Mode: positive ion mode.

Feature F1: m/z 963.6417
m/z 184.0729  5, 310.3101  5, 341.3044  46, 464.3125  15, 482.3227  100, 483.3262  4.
Ion formula C46H97N2O14P2+; adduct and structure open. Likely class: Glycerophospholipids. Retention time: 6.4 min. CE 32.
Peaks: 184.0729 = C5H15NO4P+ | 310.3101 = C20H40NO+ | 341.3044 = C21H41O3+

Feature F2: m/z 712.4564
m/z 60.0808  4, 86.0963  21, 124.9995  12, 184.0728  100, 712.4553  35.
Ion formula C38H67NO9P+; adduct and structure open. Retention time: 6.4 min. CE 32.
Peaks: 60.0808 = C3H10N+ | 86.0963 = C5H12N+ | 124.9995 = C2H6O4P+ | 184.0728 = C5H15NO4P+ | 712.4553 = precursor

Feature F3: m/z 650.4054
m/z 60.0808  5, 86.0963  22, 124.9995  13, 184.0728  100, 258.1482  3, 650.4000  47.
[M]+ of PC 24:2;O2, C32H61NO10P. Retention time: 6.4 min. CE 32.
Peaks: 60.0808 = C3H10N+ | 86.0963 = C5H12N+ | 124.9995 = C2H6O4P+ | 184.0728 = C5H15NO4P+ | 650.4000 = precursor

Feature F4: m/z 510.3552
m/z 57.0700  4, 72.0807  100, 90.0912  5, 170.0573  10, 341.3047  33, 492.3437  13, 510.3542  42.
C25H53NO7P+; most likely C25H52NO7P as [M+H]+. No structure assigned. Likely class: Glycerophospholipids. Retention time: 6.4 min. CE 32.
Peaks: 72.0807 = C4H10N+ | 90.0912 = C4H12NO+ | 170.0573 = C4H13NO4P+ | 341.3047 = C21H41O3+ | 492.3437 = C25H51NO6P+ (loss of H2O) | 510.3542 = precursor
Possible structures for C25H52NO7P [M+H]+ (probability): CCCCCCCCCCCCCCCCCC(=O)OCC(O)COP(=O)(O)OCCN(C)C (46%) | CCCCCCCCCCCCCCCCCC(=O)OC(CO)COP(=O)(O)OCCN(C)C (3%) | something else (51%)

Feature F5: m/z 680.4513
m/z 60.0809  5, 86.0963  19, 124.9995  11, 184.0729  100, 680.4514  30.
Ion formula C34H67NO10P+; adduct and structure open. Likely class: Glycerophospholipids. Retention time: 6.4 min. CE 32.
Peaks: 60.0809 = C3H10N+ | 86.0963 = C5H12N+ | 124.9995 = C2H6O4P+ | 184.0729 = C5H15NO4P+ | 680.4514 = precursor

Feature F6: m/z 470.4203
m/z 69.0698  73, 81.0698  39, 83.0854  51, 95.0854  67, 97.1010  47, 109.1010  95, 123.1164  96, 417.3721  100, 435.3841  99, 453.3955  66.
Ion formula C28H56NO4+; adduct and structure open. Retention time: 6.4 min. CE 32.
Peaks: 69.0698 = C5H9+ | 81.0698 = C6H9+ | 83.0854 = C6H11+ | 95.0854 = C7H11+ | 97.1010 = C7H13+ | 109.1010 = C8H13+ | 417.3721 = C28H49O2+ (loss of 2 H2O + NH3) | 435.3841 = C28H51O3+ (loss of H2O + NH3) | 453.3955 = C28H53O4+ (loss of NH3)

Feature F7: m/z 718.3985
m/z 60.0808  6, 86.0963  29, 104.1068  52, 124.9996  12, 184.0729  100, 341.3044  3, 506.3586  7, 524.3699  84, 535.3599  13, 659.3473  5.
Ion C40H53FN5O6+; neutral C40H52FN5O6, RDBE 17; structure open. Retention time: 6.4 min. CE 32.
Peaks: 60.0808 = C3H10N+ | 86.0963 = C5H12N+ | 104.1068 = C5H14NO+ | 184.0729 = C4H11FN3O4+ | 659.3473 = C39H48FN2O6+ (loss of CH5N3)

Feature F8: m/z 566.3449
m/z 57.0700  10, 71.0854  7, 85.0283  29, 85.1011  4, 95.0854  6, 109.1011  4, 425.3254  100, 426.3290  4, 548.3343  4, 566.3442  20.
Ion formula C27H53NO9P+; adduct and structure open. Likely class: Glycerophospholipids. Retention time: 6.4 min. CE 32.
Peaks: 57.0700 = C4H9+ | 71.0854 = C5H11+ | 85.0283 = C4H5O2+ | 85.1011 = C6H13+ | 95.0854 = C7H11+ | 425.3254 = C25H45O5+ | 548.3343 = C27H51NO8P+ (loss of H2O) | 566.3442 = precursor

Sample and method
Organism: Mus musculus
Instrument: Thermo Q Exactive HF hybrid Orbitrap
This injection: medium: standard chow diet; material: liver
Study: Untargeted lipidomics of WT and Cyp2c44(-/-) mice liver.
